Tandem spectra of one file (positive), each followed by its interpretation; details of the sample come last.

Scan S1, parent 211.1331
[81.0700,17] "C6H9+"
[99.0441,34] "C5H7O2+"
[105.0336,53] "C7H5O+"
[119.0857,21] "C9H11+"
[133.1015,26] "C10H13+"
[135.1171,39] "C10H15+"
[147.1170,27] "C11H15+"
[149.0598,100] "C9H9O2+"
[151.1118,31] "C10H15O+"
[175.1484,19]
The ion is C12H19O3+. (p = 1.00). Observed at 221 s.

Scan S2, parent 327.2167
[95.0855,31] "C7H11+"
[99.0441,24] "C5H7O2+"
[107.0856,32] "C8H11+"
[123.0804,25] "C8H11O+"
[125.0963,25] "C8H13O+"
[145.0499,25] "C6H9O4+"
[149.0598,100] "C9H9O2+"
[155.1067,24] "C9H15O2+"
[163.1116,42] "C11H15O+"
[249.1845,27] "C16H25O2+"
The ion is C18H31O5+. (p = 0.93). Observed at 221 s.

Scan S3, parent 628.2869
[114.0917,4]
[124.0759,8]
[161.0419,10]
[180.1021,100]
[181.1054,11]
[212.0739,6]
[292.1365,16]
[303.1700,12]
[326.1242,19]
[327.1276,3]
No annotation. Observed at 223 s.
